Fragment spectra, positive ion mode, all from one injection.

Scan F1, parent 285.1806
285.1805 / 100 "precursor"
249.1611 / 20 "C14H21N2O2+ loss of 2 H2O"
267.1692 / 10 "C14H23N2O3+ loss of H2O"
70.0653 / 8 "C4H8N+"
177.1378 / 5 "C11H17N2+"
133.0871 / 5
219.1511 / 5
151.0757 / 5 "C9H11O2+"
87.0436 / 5 "C4H7O2+"
Call: Tentative composition C14H25N2O4+. This ion alone may not settle the call. Confidence 0.71. Elutes at 2.0 min.

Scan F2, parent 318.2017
86.0964 / 100 "C5H12N+"
185.1647 / 75 "C10H21N2O+"
72.0810 / 51 "C4H10N+"
70.0654 / 41 "C4H8N+"
213.1594 / 22 "C11H21N2O2+"
143.1180 / 7 "C7H15N2O+"
110.0713 / 6 "C5H8N3+"
219.1340 / 5 "C9H19N2O4+ loss of C5H9NO"
201.1231 / 5 "C9H17N2O3+"
186.1682 / 5
Call: Ion C14H28N3O5+, likely [M+H]+ of C14H27N3O5; structure open. Likely class: Polypeptides. Confidence 0.98. Elutes at 0.5 min.
Structure candidates for C14H27N3O5 [M+H]+, most likely first: Val-Ile-Ser, CCC(C)C(NC(=O)C(N)C(C)C)C(=O)NC(CO)C(=O)O, p=13%; Val-Leu-Ser, CC(C)CC(NC(=O)C(N)C(C)C)C(=O)NC(CO)C(=O)O, p=6%; Ile-Val-Ser, CCC(C)C(N)C(=O)NC(C(=O)NC(CO)C(=O)O)C(C)C, p=6%; Leu-Val-Ser, CC(C)CC(N)C(=O)NC(C(=O)NC(CO)C(=O)O)C(C)C, p=3%; not listed, p=72%

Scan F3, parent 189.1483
71.0494 / 100 "C4H7O+"
171.1381 / 45 "C10H19O2+ loss of H2O"
85.0649 / 18 "C5H9O+"
135.1167 / 13 "C10H15+ loss of 3 H2O"
93.0696 / 12 "C7H9+ loss of C3H12O3"
67.0546 / 11 "C5H7+"
107.0853 / 9 "C8H11+ loss of C2H10O3"
153.1275 / 9 "C10H17O+ loss of 2 H2O"
109.1011 / 6 "C8H13+ loss of C2H8O3"
166.9878 / 6
Call: Ion C10H21O3+, likely [M+H]+ of C10H20O3; structure open. Confidence 0.96. Elutes at 2.3 min.
Structure candidates for C10H20O3 [M+H]+, most likely first: 10-Hydroxydecanoic acid, O=C(O)CCCCCCCCCO, p=6%; 2,6-Dimethyl-7-octene-2,3,6-triol, C=CC(C)(O)CCC(O)C(C)(C)O, p=4%; not listed, p=90%

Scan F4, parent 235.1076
120.0808 / 100 "C8H10N+"
175.0866 / 57 "C10H11N2O+ loss of C2H4O2"
91.0542 / 52 "C7H7+"
130.0651 / 44 "C9H8N+"
190.0864 / 18 "C11H12NO2+ loss of CH3NO"
235.1084 / 15 "precursor"
172.0759 / 12 "C11H10NO+ loss of CH5NO2"
144.0809 / 10 "C10H10N+ loss of C2H5NO3"
88.0394 / 6 "C3H6NO2+"
101.0597 / 5 "C5H9O2+"
Call: Ion formula C12H15N2O3+; adduct and structure open. Likely class: Carboxylic acids and derivatives. Confidence 0.99. Elutes at 2.3 min.

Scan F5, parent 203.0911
111.0439 / 100 "C6H7O2+ loss of C3H8O3"
129.0546 / 82 "C6H9O3+ loss of C3H6O2"
101.0596 / 74 "C5H9O2+"
162.0077 / 47
84.9596 / 46
203.0920 / 39 "precursor"
83.0494 / 34 "C5H7O+"
55.0547 / 30 "C4H7+"
57.0340 / 28 "C3H5O+"
147.0652 / 24 "C6H11O4+ loss of C3H4O"
Call: Ion formula C9H15O5+; adduct and structure open. Confidence 1.00. Elutes at 0.8 min.
Structure candidates for C9H16O6 [M+H-H2O]+, most likely first: 6-(2,3-dihydroxypropoxy)-6-oxohexanoic acid, O=C(O)CCCCC(=O)OCC(O)CO, p=9%; O=C(O)CCCCC(=O)OCCC(O)O (in silico), p=4%; not listed, p=87%

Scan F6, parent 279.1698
86.0964 / 100 "C5H12N+"
120.0807 / 92 "C8H10N+"
166.0862 / 11 "C9H12NO2+"
279.1701 / 6 "precursor"
204.0439 / 6
124.0871 / 3
156.0114 / 3
132.1017 / 3
87.0997 / 2
121.0841 / 2
Call: Putatively H-Leu-Phe-OH (C15H22N2O3, [M+H]+): CC(C)CC(N)C(=O)NC(Cc1ccccc1)C(=O)O Isomers are not excluded. Compound class: Organic acids and derivatives > Carboxylic acids and derivatives. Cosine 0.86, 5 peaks. Elutes at 2.6 min.

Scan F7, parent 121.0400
121.0395 / 100 "precursor"
93.0446 / 34 "C5H5N2+ loss of CO"
93.0698 / 11
103.0541 / 9
91.0542 / 7
95.0489 / 4
56.9652 / 3
66.0341 / 2 "C4H4N+ loss of C2HNO"
94.0650 / 1
74.0603 / 1
Call: Ion formula C6H5N2O+; adduct and structure open. Confidence 0.99. Elutes at 0.4 min.
Structure candidates for C6H6N2O2 [M+H-H2O]+, most likely first: Urocanic acid, O=C(O)C=Cc1cnc[nH]1, p=30%; not listed, p=70%

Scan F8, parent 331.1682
135.1168 / 100 "C10H15+"
162.0220 / 72 "C5H8NO3S+"
107.0855 / 43 "C8H11+"
93.0699 / 38 "C7H9+"
116.0164 / 36 "C4H6NOS+"
144.0113 / 23 "C5H6NO2S+"
95.0855 / 18 "C7H11+"
153.1274 / 18 "C10H17O+"
76.0217 / 13 "C2H6NS+"
179.0488 / 13
Call: Ion formula C15H27N2O4S+; adduct and structure open. Likely class: Carboxylic acids and derivatives. Confidence 0.95. Elutes at 2.2 min.

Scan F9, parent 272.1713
272.1711 / 100 "precursor"
70.0653 / 70 "C4H8N+"
175.1188 / 37 "C6H15N4O2+ loss of C5H7NO"
116.0704 / 28 "C5H10NO2+"
213.1231 / 18 "C10H17N2O3+ loss of CH5N3"
255.1447 / 15 "C11H19N4O3+ loss of NH3"
112.0868 / 13 "C5H10N3+"
60.0560 / 11
157.1081 / 8 "C6H13N4O+"
254.1609 / 8 "C11H20N5O2+ loss of H2O"
Call: Ion C11H22N5O3+, likely [M+H]+ of C11H21N5O3; structure open. Likely class: Carboxylic acids and derivatives. Confidence 0.96. Elutes at 0.3 min.
Structure candidates for C11H21N5O3 [M+H]+, most likely first: NC(N)=NCCCC(N)C(=O)N1CCCC1C(=O)O, p=40%; Prolylarginine, N=C(N)NCCCC(NC(=O)C1CCCN1)C(=O)O, p=7%; not listed, p=53%

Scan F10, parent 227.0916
181.0495 / 100 "C9H9O4+ loss of C2H6O"
155.0702 / 75 "C8H11O3+ loss of C3H4O2"
140.0468 / 42 "C7H8O3+•"
73.0287 / 31 "C3H5O2+"
209.0801 / 24 "C11H13O4+ loss of H2O"
227.0918 / 21 "precursor"
163.9403 / 16
123.0441 / 11 "C7H7O2+"
181.9511 / 10
162.0075 / 6
Call: Ion C11H15O5+, likely [M+H]+ of C11H14O5; structure open. Likely class: Organooxygen compounds. Confidence 1.00. Elutes at 2.3 min.
Structure candidates for C11H14O5 [M+H]+, most likely first: COc1cc(C(=O)CCO)cc(OC)c1O, p=34%; 3-hydroxy-1-(3-hydroxy-4,5-dimethoxyphenyl)propan-1-one, COc1cc(C(=O)CCO)cc(O)c1OC, p=4%; not listed, p=62%

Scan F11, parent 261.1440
197.1283 / 100 "C10H17N2O2+ loss of CH2O2 + H2O"
86.0964 / 92 "C5H12N+"
132.1018 / 84 "C6H14NO2+"
84.0444 / 67 "C4H6NO+"
243.1335 / 61 "C11H19N2O4+ loss of H2O"
70.0653 / 18 "C4H8N+"
102.0548 / 17 "C4H8NO2+"
242.1510 / 11
129.0658 / 9 "C5H9N2O2+"
123.0439 / 8 "C7H7O2+"
Call: Ion C11H21N2O5+, likely [M+H]+ of C11H20N2O5; structure open. Likely class: Carboxylic acids and derivatives. Confidence 0.97. Elutes at 0.6 min.
Structure candidates for C11H20N2O5 [M+H]+, most likely first: glutamylisoleucine, CCC(C)C(NC(=O)C(N)CCC(=O)O)C(=O)O, p=43%; Glu-Leu, CC(C)CC(NC(=O)C(N)CCC(=O)O)C(=O)O, p=3%; gamma-Glu-Ile, CCC(C)C(NC(=O)CCC(N)C(=O)O)C(=O)O, p=3%; not listed, p=51%

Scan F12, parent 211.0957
87.0440 / 100 "C4H7O2+"
149.0598 / 32 "C9H9O2+ loss of C2H6O2"
89.0596 / 23 "C4H9O2+"
105.0335 / 21 "C7H5O+"
188.9243 / 7
90.0631 / 6
59.0495 / 5 "C3H7O+"
205.9272 / 4
70.0654 / 4
193.9300 / 4
Call: Ion formula C11H15O4+; adduct and structure open. Confidence 0.97. Elutes at 1.0 min.

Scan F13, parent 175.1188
70.0654 / 100 "C4H8N+"
116.0705 / 61 "C5H10NO2+ loss of CH5N3"
175.1190 / 59 "precursor"
60.0560 / 48
159.0763 / 26
112.0756 / 22
88.0393 / 22
113.0709 / 17 "C5H9N2O+ loss of CH6N2O"
130.0972 / 17 "C5H12N3O+ loss of CH3NO"
158.0927 / 15 "C6H12N3O2+ loss of NH3"
Call: Level 3: C6H14N4O2 | [M+H]+ | Arginine or isomer | N=C(N)NCCCC(N)C(=O)O. Class: Carboxylic acids and derivatives. May be an in-source fragment of F9. Elutes at 0.3 min.

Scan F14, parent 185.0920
185.0919 / 100 "precursor"
149.0709 / 77 "C8H9N2O+ loss of 2 H2O"
167.0814 / 53 "C8H11N2O2+ loss of H2O"
70.0653 / 27 "C4H8N+"
121.0759 / 26 "C7H9N2+ loss of CH2O2 + H2O"
125.0708 / 23 "C6H9N2O+ loss of C2H4O2"
139.0864 / 12 "C7H11N2O+ loss of CH2O2"
84.9597 / 11
174.9850 / 7
116.0706 / 7 "C5H10NO2+ loss of C3H3NO"
Call: Ion formula C8H13N2O3+; adduct and structure open. Confidence 0.99. Elutes at 0.3 min.

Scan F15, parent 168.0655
168.0654 / 100 "precursor"
124.0392 / 36 "C6H6NO2+ loss of C2H4O"
84.9597 / 27
96.0443 / 18 "C5H6NO+ loss of C3H4O2"
150.0549 / 10 "C8H8NO2+ loss of H2O"
102.9701 / 8
151.0863 / 7
128.0191 / 7
120.9807 / 5
146.0296 / 3
Call: Ion formula C8H10NO3+; adduct and structure open. Confidence 0.90. Elutes at 0.3 min.

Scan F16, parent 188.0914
128.0704 / 100 "C6H10NO2+ loss of C2H4O2"
70.0654 / 60 "C4H8N+"
55.9348 / 10
188.0922 / 10 "precursor"
123.9453 / 8
86.0965 / 7 "C5H12N+"
163.9406 / 7
90.9476 / 6
145.1336 / 6
105.9347 / 6
Call: Ion C8H14NO4+, likely [M+H]+ of C8H13NO4; structure open. Likely class: Carboxylic acids and derivatives. Confidence 0.91. Elutes at 0.7 min.
Structure candidates for C8H13NO4 [M+H]+, most likely first: methyl 1-(2-hydroxyacetyl)pyrrolidine-2-carboxylate, COC(=O)C1CCCN1C(=O)CO, p=14%; not listed, p=86%

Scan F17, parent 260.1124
242.1021 / 100 "C11H16NO5+ loss of H2O"
224.0916 / 49 "C11H14NO4+ loss of 2 H2O"
152.0704 / 39 "C8H10NO2+"
260.1112 / 24 "precursor"
84.0443 / 17 "C4H6NO+"
130.0497 / 15 "C5H8NO3+"
138.0549 / 13 "C7H8NO2+"
116.0704 / 13 "C5H10NO2+"
84.0809 / 12 "C5H10N+"
98.9839 / 10
Call: Ion C11H18NO6+, likely [M+H]+ of C11H17NO6; structure open. Confidence 0.88. Elutes at 0.3 min.

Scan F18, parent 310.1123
121.0283 / 100 "C7H5O2+"
274.0917 / 92 "C11H16NO7+ loss of 2 H2O"
167.0339 / 85 "C8H7O4+"
197.0443 / 65 "C9H9O5+"
179.0339 / 37 "C9H7O4+"
130.0498 / 35 "C5H8NO3+"
60.0448 / 31 "C2H6NO+"
112.0393 / 30 "C5H6NO2+"
151.0391 / 29 "C8H7O3+"
196.0602 / 27 "C9H10NO4+"
Call: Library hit: N-acetylneuraminate; C11H19NO9; [M+H]+; CC(O)=NC1C(O)CC(O)(C(=O)O)OC1C(O)C(O)CO. The spectrum does not separate it from Aceneuramic acid (CC(=O)NC(C(O)CC(=O)C(=O)O)C(O)C(O)C(O)CO). Belongs to Organic oxygen compounds > Organooxygen compounds. Elutes at 0.3 min.

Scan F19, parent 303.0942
303.0941 / 100 "precursor"
156.0266 / 55 "C4H7NNaO4+"
188.0679 / 28 "C9H11NNaO2+"
86.0964 / 16 "C5H12N+"
198.0828 / 5
185.1638 / 4
132.8613 / 4
72.0812 / 4 "C4H10N+"
110.8612 / 3
70.0655 / 3 "C4H8N+"
Call: Ion formula C13H16N2NaO5+; adduct and structure open. This ion alone may not settle the call. Confidence 0.90. Elutes at 0.9 min.

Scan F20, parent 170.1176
83.0856 / 100 "C6H11+ loss of C3H5NO2"
110.0602 / 94 "C6H8NO+ loss of C3H8O"
97.1012 / 90 "C7H13+ loss of C2H3NO2"
89.0710 / 89
125.0961 / 82 "C8H13O+ loss of CH3NO"
107.0855 / 79 "C8H11+ loss of CH5NO2"
88.9526 / 79
72.0446 / 65 "C3H6NO+ loss of C6H10O"
170.1177 / 56 "precursor"
124.1120 / 44 "C8H14N+ loss of CH2O2"
Call: Ion formula C9H16NO2+; adduct and structure open. Confidence 1.00. Elutes at 2.5 min.

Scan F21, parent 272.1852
58.0656 / 100 "C3H8N+"
272.1853 / 84 "precursor"
123.1168 / 22 "C9H15+"
140.1432 / 13 "C9H18N+"
210.9208 / 12
84.9598 / 6
81.0700 / 6 "C6H9+"
84.0808 / 6 "C5H10N+"
192.9111 / 6
70.0654 / 6 "C4H8N+"
Call: Ion C14H26NO4+, likely [M+H]+ of C14H25NO4; structure open. Likely class: Fatty Acyls. Confidence 0.94. Elutes at 2.1 min.
Structure candidates for C14H25NO4 [M+H]+, most likely first: COC(=O)CCC(=O)OC1CC(C)(C)NC(C)(C)C1, p=25%; CC1(C)CC(OC(=O)CCCC(=O)O)CC(C)(C)N1, p=23%; CC(CC(=O)OC1CC(C)(C)NC(C)(C)C1)C(=O)O, p=4%; not listed, p=48%

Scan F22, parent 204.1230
85.0284 / 100 "C4H5O2+"
116.0705 / 37 "C5H10NO2+ loss of C4H8O2"
204.1230 / 36 "precursor"
138.0548 / 26 "C7H8NO2+ loss of C2H10O2"
60.0812 / 16 "C3H10N+"
145.0494 / 14 "C6H9O4+ loss of C3H9N"
60.0448 / 12 "C2H6NO+"
126.0548 / 10 "C6H8NO2+ loss of C3H10O2"
70.0653 / 9 "C4H8N+"
144.0654 / 9 "C6H10NO3+ loss of C3H8O"
Call: Ion formula C9H18NO4+; adduct and structure open. Confidence 1.00. Elutes at 0.3 min.

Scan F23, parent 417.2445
417.2453 / 100 "precursor"
86.0965 / 78 "C5H12N+"
70.0655 / 55 "C4H8N+"
175.1191 / 40 "C6H15N4O2+"
271.1760 / 20 "C12H23N4O3+"
158.0927 / 18 "C6H12N3O2+"
156.1138 / 9 "C7H14N3O+"
112.0869 / 8 "C5H10N3+"
225.1238 / 7 "C11H17N2O3+"
116.0705 / 7 "C5H10NO2+"
Call: Ion C17H33N6O6+, likely [M+H]+ of C17H32N6O6; structure open. Likely class: Polypeptides. Confidence 0.97. Elutes at 0.7 min.

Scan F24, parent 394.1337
70.0654 / 100 "C4H8N+"
196.0601 / 83 "C9H10NO4+"
178.0493 / 77 "C9H8NO3+"
179.0343 / 77 "C9H7O4+"
182.0443 / 68 "C8H8NO4+"
316.1004 / 65
238.0708 / 50
358.1146 / 42 "C15H20NO9+ loss of 2 H2O"
298.0905 / 39 "C13H16NO7+ loss of C2H8O4"
150.0551 / 39 "C8H8NO2+"
Call: Ion formula C15H24NO11+; adduct and structure open. Confidence 1.00. Elutes at 0.7 min.

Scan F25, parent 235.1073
120.0806 / 100 "C8H10N+"
113.9636 / 43
130.0650 / 32 "C9H8N+"
175.0863 / 31 "C10H11N2O+ loss of C2H4O2"
235.1082 / 23 "precursor"
131.9738 / 23
190.0859 / 19 "C11H12NO2+ loss of CH3NO"
211.9398 / 16
193.9299 / 15
91.0541 / 12 "C7H7+"
Call: Ion formula C12H15N2O3+; adduct and structure open. Likely class: Carboxylic acids and derivatives. Confidence 0.99. Elutes at 0.9 min.
Structure candidates for C12H14N2O3 [M+H]+, most likely first: 2-benzyl-6-oxo-1,3-diazinane-4-carboxylic acid, O=C1CC(C(=O)O)NC(Cc2ccccc2)N1, p=7%; O=C(O)CC1NCC(c2ccccc2)NC1=O (in silico), p=5%; not listed, p=88%

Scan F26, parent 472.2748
89.0597 / 100 "C4H9O2+"
455.2465 / 61 "C20H39O11+ loss of NH3"
87.0443 / 61 "C4H7O2+"
133.0861 / 53 "C6H13O3+"
70.0654 / 46
111.0440 / 36 "C6H7O2+"
99.0440 / 35 "C5H7O2+"
155.0705 / 25 "C8H11O3+"
69.0339 / 11 "C4H5O+"
83.0493 / 10 "C5H7O+"
Call: Ion formula C20H42NO11+; adduct and structure open. Confidence 0.97. Elutes at 2.6 min.

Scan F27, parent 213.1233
70.0654 / 100 "C4H8N+"
213.1231 / 39 "precursor"
116.0705 / 27 "C5H10NO2+ loss of C5H7NO"
172.9526 / 6
190.9636 / 2
195.0757 / 2
Call: Ion C10H17N2O3+, likely [M+H]+ of C10H16N2O3; structure open. Likely class: Carboxylic acids and derivatives. Confidence 0.95. Elutes at 0.3 min.
Structure candidates for C10H16N2O3 [M+H]+, most likely first: Pro-Pro, O=C(O)C1CCCN1C(=O)C1CCCN1, p=56%; not listed, p=44%

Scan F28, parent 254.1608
195.1127 / 100 "C10H15N2O2+ loss of CH5N3"
254.1610 / 86 "precursor"
194.1288 / 28 "C10H16N3O+ loss of CH4N2O"
70.0654 / 20 "C4H8N+"
237.0870 / 15
167.1179 / 11 "C9H15N2O+ loss of C2H5N3O"
151.1231 / 11 "C9H15N2+"
237.1361 / 10
124.0868 / 10 "C6H10N3+"
193.1451 / 8 "C10H17N4+ loss of CH3NO2"
Call: Ion formula C11H20N5O2+; adduct and structure open. Likely class: Carboxylic acids and derivatives. Confidence 1.00. Elutes at 0.4 min.

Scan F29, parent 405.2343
86.0965 / 100 "C5H12N+"
159.1125 / 41 "C7H15N2O2+"
187.1073 / 36 "C8H15N2O3+"
219.1329 / 24 "C9H19N2O4+"
70.0654 / 20 "C4H8N+"
300.1898 / 5
367.0673 / 4
255.3159 / 3
313.1010 / 3
72.0812 / 3
Call: Ion C17H33N4O7+, likely [M+H]+ of C17H32N4O7; structure open. Likely class: Polypeptides. Confidence 0.99. Elutes at 0.9 min.
Structure candidates for C17H32N4O7 [M+H]+, most likely first: CC(C)CC(NC(=O)C(NC(=O)C(N)CO)C(C)C)C(=O)NC(CO)C(=O)O, p=44%; CCC(C)C(NC(=O)C(NC(=O)C(N)CO)C(C)C)C(=O)NC(CO)C(=O)O (in silico), p=4%; not listed, p=52%

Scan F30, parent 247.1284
86.0964 / 100 "C5H12N+"
215.0891 / 79
132.1018 / 71 "C6H14NO2+"
201.1232 / 57 "C9H17N2O3+ loss of CH2O2"
88.0393 / 51 "C3H6NO2+"
166.0862 / 31 "C9H12NO2+ loss of CH7NO3"
141.1020 / 30 "C7H13N2O+"
212.0917 / 24 "C10H14NO4+ loss of H2O + NH3"
187.1077 / 19 "C8H15N2O3+ loss of C2H4O2"
116.0707 / 16 "C5H10NO2+"
Call: Ion C10H19N2O5+, likely [M+H]+ of C10H18N2O5; structure open. Likely class: Carboxylic acids and derivatives. Confidence 1.00. Elutes at 0.6 min.
Structure candidates for C10H18N2O5 [M+H]+, most likely first: Asp-Ile, CCC(C)C(NC(=O)C(N)CC(=O)O)C(=O)O, p=16%; aspartylleucine, CC(C)CC(NC(=O)C(N)CC(=O)O)C(=O)O, p=10%; not listed, p=74%

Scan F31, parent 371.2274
89.0597 / 100 "C4H9O2+"
133.0859 / 53 "C6H13O3+"
177.1123 / 12 "C8H17O4+"
87.0440 / 5 "C4H7O2+"
99.0440 / 3
107.0702 / 3
371.2282 / 3 "precursor"
134.0894 / 2
Call: Ion formula C16H35O9+; adduct and structure open. Likely class: Organooxygen compounds. Confidence 0.99. Elutes at 2.4 min.

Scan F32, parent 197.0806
139.0388 / 100 "C7H7O3+ loss of C3H6O"
127.0388 / 49 "C6H7O3+ loss of C4H6O"
197.0808 / 47 "precursor"
124.0390 / 16
179.0703 / 15 "C10H11O3+ loss of H2O"
113.9636 / 12
126.9555 / 6
71.0494 / 6 "C4H7O+"
56.9653 / 5
85.0284 / 4 "C4H5O2+"
Call: Ion C10H13O4+, likely [M+H]+ of C10H12O4; structure open. Confidence 0.91. Elutes at 2.4 min.
Structure candidates for C10H12O4 [M+H]+, most likely first: 4-hydroxy-6-methyl-3-(3-oxobutyl)pyran-2-one, CC(=O)CCc1c(O)cc(C)oc1=O, p=44%; not listed, p=56%

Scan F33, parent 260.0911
200.0706 / 100 "C12H10NO2+ loss of C2H4O2"
121.0647 / 43 "C8H9O+"
182.0597 / 31 "C12H8NO+ loss of C2H6O3"
172.0759 / 22 "C11H10NO+ loss of C3H4O3"
131.0492 / 21 "C9H7O+"
103.0541 / 18 "C8H7+"
157.0647 / 15 "C11H9O+"
163.0752 / 9 "C10H11O2+ loss of C4H3NO2"
237.9091 / 4
84.9599 / 3
Call: Ion C14H14NO4+, likely [M+H]+ of C14H13NO4; structure open. Likely class: Carboxylic acids and derivatives. Confidence 0.95. Elutes at 2.3 min.
Structure candidates for C14H13NO4 [M+H]+, most likely first: methyl 2-(2,5-dioxopyrrol-1-yl)-3-phenylpropanoate, COC(=O)C(Cc1ccccc1)N1C(=O)C=CC1=O, p=39%; not listed, p=61%

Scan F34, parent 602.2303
86.0964 / 100 "C5H12N+"
70.0655 / 31 "C4H8N+"
263.0882 / 28 "C9H15N2O7+"
245.0768 / 18 "C9H13N2O6+"
148.0604 / 11 "C5H10NO4+"
340.1500 / 10 "C15H22N3O6+"
84.0444 / 7 "C4H6NO+"
229.1186 / 7 "C10H17N2O4+"
455.1762 / 7
185.0557 / 6 "C7H9N2O4+"
Call: Ion C24H36N5O13+, likely [M+H]+ of C24H35N5O13; structure open. Likely class: Polypeptides. Confidence 0.97. Elutes at 2.0 min.

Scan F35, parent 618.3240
155.0814 / 100 "C7H11N2O2+"
270.1443 / 83 "C12H20N3O4+"
70.0653 / 78 "C4H8N+"
464.2499 / 76 "C22H34N5O6+"
127.0865 / 57 "C6H11N2O+"
367.1976 / 53 "C17H27N4O5+"
173.0922 / 51 "C7H13N2O3+"
126.0549 / 40 "C6H8NO2+"
349.1881 / 33 "C17H25N4O4+"
195.1128 / 32 "C10H15N2O2+"
Call: Ion C29H44N7O8+, likely [M+H]+ of C29H43N7O8; structure open. Likely class: Polypeptides. Confidence 0.98. Elutes at 0.6 min.
Structure candidates for C29H43N7O8 [M+H]+, most likely first: NCC(=O)N1CCCC1C(=O)N1CCCC1C(=O)N1CCCC1C(=O)N1CCCC1C(=O)N1CCCC1C(=O)NCC(=O)O (in silico), p=20%; not listed, p=80%

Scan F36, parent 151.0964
89.0597 / 100 "C4H9O2+ loss of C2H6O2"
132.1018 / 25
88.0757 / 11
70.0654 / 10
128.0191 / 6
114.0914 / 6
107.0702 / 4
133.1053 / 3
100.0242 / 3
151.0962 / 2 "precursor"
Call: Ion C6H15O4+, likely [M+H]+ of C6H14O4; structure open. Confidence 0.95. Elutes at 0.4 min.
Structure candidates for C6H14O4 [M+H]+, most likely first: Triethylene glycol, OCCOCCOCCO, p=52%; not listed, p=48%

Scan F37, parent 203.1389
86.0964 / 100 "C5H12N+"
171.0626 / 12
116.0705 / 10 "C5H10NO2+ loss of C4H9NO"
70.0655 / 4 "C4H8N+"
175.0286 / 4
69.0702 / 4
138.0548 / 3
60.0448 / 3
85.0284 / 3
87.0995 / 3
Call: Ion C9H19N2O3+, likely [M+H]+ of C9H18N2O3; structure open. Likely class: Carboxylic acids and derivatives. Confidence 0.93. Elutes at 0.4 min.
Structure candidates for C9H18N2O3 [M+H]+, most likely first: Ala-Ile, CCC(C)C(NC(=O)C(C)N)C(=O)O, p=23%; Ala-Leu, CC(C)CC(NC(=O)C(C)N)C(=O)O, p=4%; not listed, p=73%

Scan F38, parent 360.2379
360.2380 / 100 "precursor"
146.1174 / 81 "C7H16NO2+"
86.0965 / 38 "C5H12N+"
102.0913 / 35 "C5H12NO+"
70.0654 / 31 "C4H8N+"
159.0648 / 26 "C7H11O4+"
123.1170 / 15 "C9H15+"
81.0698 / 10 "C6H9+"
106.0860 / 9 "C4H12NO2+"
60.0450 / 9 "C2H6NO+"
Call: Ion C18H34NO6+, likely [M+H]+ of C18H33NO6; structure open. Confidence 0.94. Elutes at 2.4 min.
Structure candidates for C18H33NO6 [M+H]+, most likely first: COC(=O)CCC(=O)OC1CC(C)(C)N(OCC(C)(C)O)C(C)(C)C1, p=4%; CC(C)(O)CON1C(C)(C)CC(OC(=O)CCCC(=O)O)CC1(C)C, p=3%; CC1(C)CC(O)CC(C)(C)N1CCOCCOC(=O)CCCC(=O)O (in silico), p=3%; not listed, p=90%

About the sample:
Organism or sample type: Homo sapiens
Instrument: Q Exactive
Preparation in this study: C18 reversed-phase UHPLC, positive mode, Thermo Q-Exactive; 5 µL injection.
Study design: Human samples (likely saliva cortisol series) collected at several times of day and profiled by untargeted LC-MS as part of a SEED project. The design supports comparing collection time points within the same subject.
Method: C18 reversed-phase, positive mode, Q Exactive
Time: 10:00
Dataset: SEED - - part 1 Jan 2018
